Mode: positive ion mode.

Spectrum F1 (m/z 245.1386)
245.1386 [528] C12H21O5+ (precursor),
227.1280 [370] C12H19O4+ (H2O lost),
187.0966 [438] C9H15O4+ (C3H6O lost),
169.0861 [484] C9H13O3+ (C3H8O2 lost),
151.0755 [715] C9H11O2+ (C3H10O3 lost),
142.0865 [131],
141.0912 [132] C8H13O2+,
137.0599 [119],
129.0547 [362] C6H9O3+,
123.0805 [794] C8H11O+,
113.0598 [88] C6H9O2+,
111.0442 [999] C6H7O2+,
105.0700 [102] C8H9+,
101.0598 [448] C5H9O2+,
95.0856 [179] C7H11+,
83.0494 [262] C5H7O+,
81.0701 [87] C6H9+,
55.0548 [139] C4H7+
The ion is C12H21O5+. (p = 0.99). Observed at 158 s.

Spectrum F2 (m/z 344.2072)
344.2072 [999] C17H30NO6+ (precursor),
285.1336 [127] C14H21O6+ (C3H9N lost),
267.1231 [110] C14H19O5+ (C3H11NO lost),
240.1314 [83],
239.1281 [498] C13H19O4+,
165.0912 [162] C10H13O2+,
164.0788 [98],
163.0755 [320] C10H11O2+,
155.1069 [73] C9H15O2+,
137.0963 [240] C9H13O+,
119.0858 [95] C9H11+,
109.1014 [96] C8H13+,
105.0336 [250] C7H5O+,
96.0890 [62],
95.0856 [794] C7H11+,
89.0599 [85] C4H9O2+,
85.0286 [761] C4H5O2+,
60.0813 [290] C3H10N+
CAR 10:2;O2, C17H29NO6, [M+H]+; acylcarnitine by its class-specific fragments. Observed at 158 s.

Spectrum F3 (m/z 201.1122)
201.1123 [228] C10H17O4+ (precursor),
183.1018 [30],
174.0916 [43],
165.0912 [20],
155.1069 [21],
143.0705 [30],
137.0963 [51] C9H13O+ (CH2O2 + H2O lost),
133.0497 [60] C5H9O4+ (C5H8 lost),
127.0755 [25],
116.0424 [35],
115.0391 [719] C5H7O3+ (C5H10O lost),
99.0442 [36],
88.0476 [41],
87.0442 [999] C4H7O2+,
69.0703 [332] C5H9+
The ion is C10H17O4+. (p = 1.00). Observed at 159 s.

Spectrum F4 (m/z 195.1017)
195.1017 [822] C11H15O3+ (precursor),
178.0944 [128],
177.0912 [999] C11H13O2+ (H2O lost),
159.0806 [471] C11H11O+ (2 H2O lost),
153.0912 [712] C9H13O2+ (C2H2O lost),
149.0963 [603] C10H13O+ (CH2O2 lost),
135.0806 [227] C9H11O+ (C2H4O2 lost),
135.0442 [265] C8H7O2+ (C3H8O lost),
133.1013 [367] C10H13+ (CH2O3 lost),
131.0857 [476] C10H11+ (CH2O2 + H2O lost),
117.0700 [201] C9H9+ (C2H6O3 lost),
109.1012 [122] C8H13+ (C3H2O3 lost),
107.0856 [246] C8H11+ (C3H4O3 lost),
105.0701 [125] C8H9+ (C3H6O3 lost),
95.0493 [306] C6H7O+,
93.0700 [163] C7H9+,
91.0543 [317] C7H7+,
79.0545 [114] C6H7+
The ion is C11H15O3+. (p = 1.00). Observed at 160 s.

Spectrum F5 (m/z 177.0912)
177.0912 [999] C11H13O2+ (precursor),
161.0962 [488],
160.0841 [93],
159.0806 [583] C11H11O+ (H2O lost),
149.0965 [113] C10H13O+ (CO lost),
133.1013 [77] C10H13+ (CO2 lost),
131.9743 [57],
131.0857 [314] C10H11+ (CH2O2 lost),
128.9509 [111],
119.0493 [143] C8H7O+ (C3H6O lost),
117.0700 [268] C9H9+ (C2H4O2 lost),
107.0856 [65] C8H11+ (C3H2O2 lost),
105.0700 [86] C8H9+ (C3H4O2 lost),
95.0492 [461] C6H7O+ (C5H6O lost),
93.0700 [52] C7H9+ (C4H4O2 lost),
91.0543 [147] C7H7+ (C4H6O2 lost),
83.0494 [96] C5H7O+ (C6H6O lost),
58.0656 [101]
The ion is C11H13O2+. (p = 1.00). Observed at 161 s.

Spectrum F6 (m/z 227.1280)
227.1275 [446] C12H19O4+ (precursor),
209.1174 [194] C12H17O3+ (H2O lost),
195.1017 [176] C11H15O3+ (CH4O lost),
191.1067 [154] C12H15O2+ (2 H2O lost),
177.0912 [999] C11H13O2+ (CH6O2 lost),
169.0861 [176] C9H13O3+ (C3H6O lost),
159.0806 [275] C11H11O+ (CH8O3 lost),
151.0755 [644] C9H11O2+ (C3H8O2 lost),
149.0963 [223] C10H13O+ (C2H6O3 lost),
141.0912 [115] C8H13O2+ (C4H6O2 lost),
131.0857 [263] C10H11+ (C2H8O4 lost),
123.0805 [591] C8H11O+,
117.0700 [159] C9H9+,
113.0598 [399] C6H9O2+,
105.0700 [114] C8H9+,
95.0856 [108] C7H11+,
95.0492 [157] C6H7O+,
90.9767 [139]
The ion is C12H19O4+. (p = 1.00). Observed at 161 s.

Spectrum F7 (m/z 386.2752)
369.2490 [90] C17H37O8+ (NH3 lost),
235.1540 [23],
209.1385 [21],
205.1437 [24],
191.1281 [62] C9H19O4+,
177.1125 [55] C8H17O4+,
161.1176 [29],
147.1018 [186] C7H15O3+,
145.0862 [21],
134.0894 [28],
133.0861 [494] C6H13O3+,
103.0755 [190] C5H11O2+,
101.0598 [56] C5H9O2+,
90.0631 [41],
89.0598 [999] C4H9O2+,
87.0443 [73] C4H7O2+,
59.0496 [303] C3H7O+
Ion C17H40NO8+, likely [M+NH4]+ of C17H36O8; structure open. Likely class: Organooxygen compounds. (p = 0.99). Observed at 161 s.

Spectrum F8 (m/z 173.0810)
173.0810 [93] C8H13O4+ (precursor),
171.0555 [20],
155.0704 [171] C8H11O3+ (H2O lost),
138.0632 [96],
137.0599 [999] C8H9O2+ (2 H2O lost),
127.0755 [236] C7H11O2+ (CH2O2 lost),
119.0493 [37],
111.0442 [241] C6H7O2+ (C2H6O2 lost),
110.0683 [62],
109.0649 [666] C7H9O+ (CH2O2 + H2O lost),
93.0700 [73] C7H9+ (CH4O4 lost),
91.0544 [33],
85.0650 [29],
85.0286 [28],
83.0494 [31],
81.0701 [424] C6H9+ (C2H4O4 lost),
79.0545 [26],
67.0546 [27]
The ion is C8H13O4+. (p = 1.00). Observed at 162 s.

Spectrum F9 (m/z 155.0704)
155.0704 [429] C8H11O3+ (precursor),
137.0963 [251],
137.0599 [239] C8H9O2+ (H2O lost),
129.0547 [117] C6H9O3+ (C2H2 lost),
127.0755 [155] C7H11O2+ (CO lost),
119.0857 [236],
113.9639 [166],
111.0442 [948] C6H7O2+ (C2H4O lost),
109.1013 [137],
109.0650 [489] C7H9O+ (CH2O2 lost),
95.0856 [183],
93.0700 [96] C7H9+ (CH2O3 lost),
91.0544 [89] C7H7+ (CH2O2 + H2O lost),
85.0286 [126] C4H5O2+ (C4H6O lost),
83.0494 [244] C5H7O+ (C3H4O2 lost),
81.0701 [999] C6H9+ (C2H2O3 lost),
79.0545 [104] C6H7+ (C2H4O3 lost),
67.0546 [173] C5H7+ (C3H4O3 lost)
The ion is C8H11O3+. (p = 1.00) May be an in-source fragment of F8. Observed at 163 s.

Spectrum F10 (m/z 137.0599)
137.0599 [252] C8H9O2+ (precursor),
128.9508 [64],
119.0856 [50],
119.0493 [161] C8H7O+ (H2O lost),
113.9639 [56],
110.0682 [101],
109.1013 [35],
109.0649 [999] C7H9O+ (CO lost),
95.0857 [122],
95.0492 [39],
93.0700 [158] C7H9+ (CO2 lost),
92.0577 [40],
91.0543 [353] C7H7+ (CH2O2 lost),
82.0734 [50],
81.0701 [835] C6H9+ (C2O2 lost),
79.0545 [170] C6H7+ (C2H2O2 lost),
68.9975 [33],
67.0547 [172] C5H7+ (C3H2O2 lost)
The ion is C8H9O2+. (p = 1.00) Co-elutes with F8, which gives this ion as a fragment: possibly formed in the source. Observed at 163 s.

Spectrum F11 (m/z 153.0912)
153.0912 [999] C9H13O2+ (precursor),
137.0963 [40],
135.0807 [36] C9H11O+ (H2O lost),
130.0170 [126],
125.0599 [128] C7H9O2+ (C2H4 lost),
119.0857 [34],
113.9639 [86],
112.0065 [40],
111.0806 [62] C7H11O+ (C2H2O lost),
111.0442 [30] C6H7O2+ (C3H6 lost),
109.1014 [33] C8H13+ (CO2 lost),
107.0857 [50] C8H11+ (CH2O2 lost),
102.0222 [60],
95.0856 [58] C7H11+ (C2H2O2 lost),
93.0700 [86] C7H9+ (C2H4O2 lost),
81.0700 [40] C6H9+ (C3H4O2 lost),
79.0545 [58] C6H7+ (C3H6O2 lost),
72.9375 [26]
The ion is C9H13O2+. (p = 0.99). Observed at 164 s.

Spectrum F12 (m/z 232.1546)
217.1076 [375],
201.1121 [221] C10H17O4+ (CH5N lost),
197.1174 [826] C11H17O3+ (H2O + NH3 lost),
181.1337 [239],
173.0810 [197] C8H13O4+ (C3H9N lost),
165.0913 [999] C10H13O2+ (CH9NO2 lost),
147.0806 [296] C10H11O+ (CH11NO3 lost),
144.1386 [565],
139.0755 [781] C8H11O2+ (C3H11NO2 lost),
137.0963 [964] C9H13O+ (C2H9NO3 lost),
137.0599 [509] C8H9O2+ (C3H13NO2 lost),
131.0341 [260] C5H7O4+,
119.0857 [988] C9H11+,
95.0857 [158] C7H11+,
93.0699 [190] C7H9+,
85.0651 [177] C5H9O+,
85.0286 [202] C4H5O2+,
81.0700 [190] C6H9+
The ion is C11H22NO4+. (p = 1.00). Observed at 166 s.

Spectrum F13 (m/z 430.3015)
413.2749 [24],
191.1277 [77] C9H19O4+,
177.1124 [90] C8H17O4+,
147.1018 [126] C7H15O3+,
134.0895 [28],
133.0861 [639] C6H13O3+,
131.0704 [29],
103.0755 [142] C5H11O2+,
101.0598 [44] C5H9O2+,
90.9767 [31],
90.0632 [44],
89.0598 [999] C4H9O2+,
87.0442 [93] C4H7O2+,
59.0497 [206] C3H7O+
Ion C19H44NO9+, likely [M+NH4]+ of C19H40O9; structure open. Likely class: Organooxygen compounds. (p = 0.96). Observed at 166 s.

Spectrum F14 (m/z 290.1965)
228.1595 [132] C12H22NO3+ (C2H6O2 lost),
227.1282 [124] C12H19O4+ (C2H9NO lost),
186.0841 [86],
185.0810 [352],
170.1176 [51] C9H16NO2+,
168.0736 [155],
167.0704 [538],
149.0599 [49] C9H9O2+,
140.0789 [170],
139.0755 [999] C8H11O2+,
125.0598 [67] C7H9O2+,
123.0805 [64] C8H11O+,
121.0649 [84] C8H9O+,
111.0805 [157] C7H11O+,
105.0912 [134] C5H13O2+,
93.0701 [110] C7H9+,
87.0807 [85] C5H11O+,
69.0703 [65] C5H9+
Ion C14H28NO5+, likely [M+NH4]+ of C14H24O5; structure open. (p = 0.97). Observed at 167 s.

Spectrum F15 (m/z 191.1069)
191.1068 [999] C12H15O2+ (precursor),
174.0997 [27],
173.0963 [216] C12H13O+ (H2O lost),
163.1118 [89] C11H15O+ (CO lost),
155.0856 [25] C12H11+ (2 H2O lost),
149.0963 [75] C10H13O+ (C2H2O lost),
147.0806 [22] C10H11O+ (C2H4O lost),
146.1048 [22],
145.1014 [158] C11H13+ (CH2O2 lost),
136.0840 [25],
135.0806 [366] C9H11O+ (C3H4O lost),
131.0856 [24] C10H11+ (C2H4O2 lost),
128.0195 [53],
121.1013 [23] C9H13+ (C3H2O2 lost),
119.0857 [23] C9H11+ (C3H4O2 lost),
117.0700 [23] C9H9+ (C3H6O2 lost),
107.0857 [21] C8H11+ (C4H4O2 lost),
105.0700 [30] C8H9+ (C4H6O2 lost)
The ion is C12H15O2+. (p = 1.00). Observed at 167 s.

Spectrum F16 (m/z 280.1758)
246.1421 [119],
245.1387 [993] C12H21O5+ (H2O + NH3 lost),
228.1315 [125],
227.1281 [999] C12H19O4+ (2 H2O + NH3 lost),
189.1123 [477] C9H17O4+ (C3H9NO2 lost),
172.1052 [42],
171.1018 [245] C9H15O3+,
149.0235 [42],
143.1069 [48] C8H15O2+,
135.0809 [55] C9H11O+,
126.0996 [49],
125.0963 [539] C8H13O+,
107.0856 [101] C8H11+,
97.1013 [289] C7H13+,
86.0966 [37],
83.0857 [46] C6H11+,
67.0546 [45] C5H7+,
55.0548 [61] C4H7+
Ion C12H26NO6+, likely [M+NH4]+ of C12H22O6; structure open. (p = 1.00). Observed at 168 s.

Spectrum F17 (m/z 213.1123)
213.1121 [92] C11H17O4+ (precursor),
195.1017 [145] C11H15O3+ (H2O lost),
178.0946 [118],
177.0912 [999] C11H13O2+ (2 H2O lost),
153.0911 [71] C9H13O2+ (C2H4O2 lost),
149.0963 [304] C10H13O+ (CH2O2 + H2O lost),
139.0755 [260] C8H11O2+ (C3H6O2 lost),
137.0601 [67] C8H9O2+ (C3H8O2 lost),
136.0840 [61],
135.0806 [546] C9H11O+ (C2H6O3 lost),
131.0857 [155] C10H11+ (CH6O4 lost),
117.0701 [91] C9H9+ (C2H8O4 lost),
111.0805 [79] C7H11O+,
107.0856 [74] C8H11+,
99.0441 [58] C5H7O2+,
97.0649 [162] C6H9O+,
93.0700 [141] C7H9+,
81.0701 [61] C6H9+
The ion is C11H17O4+. (p = 1.00). Observed at 170 s.

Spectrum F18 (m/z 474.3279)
191.1276 [40],
177.1122 [104] C8H17O4+,
147.1017 [61] C7H15O3+,
134.0893 [33],
133.0861 [626] C6H13O3+,
131.0706 [30],
103.0755 [73] C5H11O2+,
90.0632 [46],
89.0598 [999] C4H9O2+,
87.0442 [96] C4H7O2+,
86.0967 [22],
73.0287 [21],
59.0497 [166] C3H7O+
Ion C21H48NO10+, likely [M+NH4]+ of C21H44O10; structure open. Likely class: Organooxygen compounds. (p = 0.99). Observed at 170 s.
Candidates for C21H44O10 [M+NH4]+, with the chance of each: 12% CCOCCOCCOCCOCCOCCOCCOCCOCCOCCOC; 88% not listed

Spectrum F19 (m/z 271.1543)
271.1543 [381] C14H23O5+ (precursor),
254.1472 [115],
253.1437 [675] C14H21O4+ (H2O lost),
187.0967 [224] C9H15O4+ (C5H8O lost),
185.0810 [857] C9H13O4+ (C5H10O lost),
169.0860 [248] C9H13O3+,
167.0705 [747] C9H11O3+,
151.0755 [429] C9H11O2+,
149.0599 [766] C9H9O2+,
139.0755 [481] C8H11O2+,
123.0806 [473] C8H11O+,
121.0649 [999] C8H9O+,
107.0493 [197] C7H7O+,
93.0700 [197] C7H9+,
86.0966 [109],
85.0286 [763] C4H5O2+,
79.0545 [232] C6H7+,
69.0702 [355] C5H9+
Formula only (level 4): ion C14H23O5+; adduct uncertain. Observed at 171 s.

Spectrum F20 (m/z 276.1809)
259.1543 [784] C13H23O5+ (NH3 lost),
245.1387 [366] C12H21O5+ (CH5N lost),
241.1436 [193] C13H21O4+ (H2O + NH3 lost),
227.1281 [256] C12H19O4+ (CH7NO lost),
201.1122 [644] C10H17O4+ (C3H9NO lost),
183.1017 [275] C10H15O3+ (C3H11NO2 lost),
159.0654 [735] C7H11O4+,
155.1068 [191] C9H15O2+,
153.0548 [161],
151.0756 [999] C9H11O2+,
143.0705 [752] C7H11O3+,
141.0548 [318] C7H9O3+,
137.0963 [198] C9H13O+,
125.0599 [428] C7H9O2+,
123.0806 [527] C8H11O+,
113.0598 [188] C6H9O2+,
97.0649 [169] C6H9O+,
69.0703 [183] C5H9+
Ion C13H26NO5+, likely [M+NH4]+ of C13H22O5; structure open. (p = 0.98). Observed at 171 s.

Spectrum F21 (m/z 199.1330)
199.1331 [308] C11H19O3+ (precursor),
159.9697 [85],
159.0654 [106],
151.0756 [102] C9H11O2+ (C2H8O lost),
146.9616 [72],
143.0705 [104] C7H11O3+ (C4H8 lost),
141.0912 [90] C8H13O2+ (C3H6O lost),
137.0963 [82] C9H13O+ (C2H6O2 lost),
131.9744 [153],
128.9509 [186],
123.0806 [277] C8H11O+ (C3H8O2 lost),
113.0598 [247] C6H9O2+ (C5H10O lost),
111.0442 [123] C6H7O2+ (C5H12O lost),
97.0649 [999] C6H9O+,
95.0856 [759] C7H11+,
93.0701 [82] C7H9+,
81.0702 [120] C6H9+,
69.0703 [85] C5H9+
Ion C11H19O3+, likely [M+H]+ of C11H18O3; structure open. (p = 0.94). Observed at 172 s.

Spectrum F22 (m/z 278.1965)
260.1577 [255],
259.1542 [686],
215.1281 [216] C11H19O4+ (C2H9NO lost),
202.1156 [140],
201.1124 [396] C10H17O4+ (C3H11NO lost),
183.1018 [117] C10H15O3+ (C3H13NO2 lost),
155.1068 [485],
151.0754 [151] C9H11O2+,
149.0235 [270],
144.0739 [136],
143.0705 [999] C7H11O3+,
137.0963 [347] C9H13O+,
129.0547 [139] C6H9O3+,
125.0598 [311] C7H9O2+,
119.0858 [118] C9H11+,
97.0649 [289] C6H9O+,
95.0856 [164] C7H11+,
69.0702 [309] C5H9+
Ion C13H28NO5+, likely [M+NH4]+ of C13H24O5; structure open. (p = 0.92). Observed at 173 s.

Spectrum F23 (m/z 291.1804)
255.1593 [102] C14H23O4+ (2 H2O lost),
188.1000 [91],
187.0966 [863] C9H15O4+,
170.0894 [78],
169.0861 [745],
152.0789 [95],
151.0755 [976] C9H11O2+,
141.0912 [187] C8H13O2+,
133.0649 [33],
124.0839 [90],
123.0805 [999] C8H11O+,
105.0700 [109] C8H9+,
101.0234 [21],
95.0856 [170] C7H11+,
81.0701 [107] C6H9+,
79.0545 [52] C6H7+,
69.0703 [27]
Ion C14H27O6+, likely [M+H]+ of C14H26O6; structure open. (p = 0.99). Observed at 174 s.

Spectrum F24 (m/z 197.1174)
197.1173 [341] C11H17O3+ (precursor),
179.1068 [641] C11H15O2+ (H2O lost),
161.0963 [185] C11H13O+ (2 H2O lost),
151.1119 [550] C10H15O+ (CH2O2 lost),
137.0963 [315] C9H13O+ (C2H4O2 lost),
135.0806 [501] C9H11O+ (C2H6O2 lost),
133.1013 [579] C10H13+ (CH2O2 + H2O lost),
129.0548 [346] C6H9O3+ (C5H8 lost),
119.0857 [179] C9H11+ (C2H6O3 lost),
111.0442 [999] C6H7O2+ (C5H10O lost),
105.0700 [181] C8H9+ (C3H8O3 lost),
101.0599 [423] C5H9O2+ (C6H8O lost),
95.0856 [245] C7H11+,
95.0493 [366] C6H7O+,
83.0493 [622] C5H7O+,
81.0701 [148] C6H9+,
69.0703 [332] C5H9+,
55.0548 [260] C4H7+
The ion is C11H17O3+. (p = 1.00). Observed at 174 s.

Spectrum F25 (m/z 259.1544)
259.1544 [469] C13H23O5+ (precursor),
241.1437 [71] C13H21O4+ (H2O lost),
201.1122 [233] C10H17O4+ (C3H6O lost),
184.1334 [63],
183.1017 [92] C10H15O3+ (C3H8O2 lost),
165.0912 [44] C10H13O2+ (C3H10O3 lost),
161.0810 [80] C7H13O4+ (C6H10O lost),
144.0738 [74],
143.0705 [999] C7H11O3+,
137.0963 [91] C9H13O+,
125.0599 [283] C7H9O2+,
119.0857 [60] C9H11+,
115.0755 [54] C6H11O2+,
109.1013 [34],
97.0649 [165] C6H9O+,
85.0286 [40],
79.0545 [115] C6H7+,
69.0703 [306] C5H9+
The ion is C13H23O5+. (p = 0.96). Observed at 174 s.

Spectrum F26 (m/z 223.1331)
223.1331 [120] C13H19O3+ (precursor),
207.1019 [49] C12H15O3+ (CH4 lost),
206.1259 [83],
205.1226 [621] C13H17O2+ (H2O lost),
182.1259 [45],
181.1225 [456] C11H17O2+ (C2H2O lost),
165.0548 [86] C9H9O3+ (C4H10 lost),
164.1153 [113],
163.1119 [999] C11H15O+ (C2H4O2 lost),
145.1015 [67] C11H13+ (C2H6O3 lost),
133.0650 [45] C9H9O+ (C4H10O2 lost),
121.1014 [148] C9H13+,
121.0649 [65] C8H9O+,
119.0492 [46] C8H7O+,
109.0650 [65] C7H9O+,
93.0700 [125] C7H9+,
89.0599 [325],
58.0657 [73]
The ion is C13H19O3+. (p = 1.00). Observed at 175 s.

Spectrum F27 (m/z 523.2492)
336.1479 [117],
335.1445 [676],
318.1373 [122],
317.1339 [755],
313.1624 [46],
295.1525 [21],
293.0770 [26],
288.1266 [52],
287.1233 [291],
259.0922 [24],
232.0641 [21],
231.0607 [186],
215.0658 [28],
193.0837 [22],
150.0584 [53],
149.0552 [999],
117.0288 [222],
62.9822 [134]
No confident match or formula. Observed at 175 s.

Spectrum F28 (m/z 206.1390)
190.1155 [114],
189.1123 [999] C9H17O4+ (NH3 lost),
172.1051 [53],
171.1017 [498] C9H15O3+ (H2O + NH3 lost),
163.1119 [81],
153.0914 [55] C9H13O2+ (2 H2O + NH3 lost),
143.1069 [49] C8H15O2+ (CH5NO2 lost),
135.0806 [64] C9H11O+ (H9NO3 lost),
126.1279 [230],
126.0996 [56],
125.0963 [621] C8H13O+ (CH7NO3 lost),
107.0856 [86] C8H11+ (CH9NO4 lost),
97.1013 [383] C7H13+,
86.0966 [192],
84.9599 [69],
83.0858 [79] C6H11+,
72.0811 [74],
55.0548 [56] C4H7+
The ion is C9H20NO4+. (p = 1.00). Observed at 176 s.

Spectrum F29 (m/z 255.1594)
255.1592 [999] C14H23O4+ (precursor),
239.1281 [569] C13H19O4+ (CH4 lost),
221.1177 [573] C13H17O3+ (CH6O lost),
215.1281 [531] C11H19O4+ (C3H4 lost),
203.1068 [266] C13H15O2+ (CH8O2 lost),
187.0966 [294] C9H15O4+ (C5H8 lost),
175.1119 [223] C12H15O+ (C2H8O3 lost),
161.0963 [258] C11H13O+ (C3H10O3 lost),
153.0912 [370] C9H13O2+,
151.1120 [310] C10H15O+,
151.0756 [226] C9H11O2+,
141.0911 [237] C8H13O2+,
135.0806 [209] C9H11O+,
133.1014 [848] C10H13+,
123.0806 [878] C8H11O+,
105.0700 [198] C8H9+,
95.0857 [281] C7H11+,
81.0702 [270] C6H9+
Best ion formula, uncertain: C14H23O4+. (p = 0.72). Observed at 178 s.

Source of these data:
Source: Mus musculus
Acquired on: Q Exactive
Run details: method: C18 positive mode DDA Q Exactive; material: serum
Dataset: Maternal Infant Mouse Antibiotics
Accession: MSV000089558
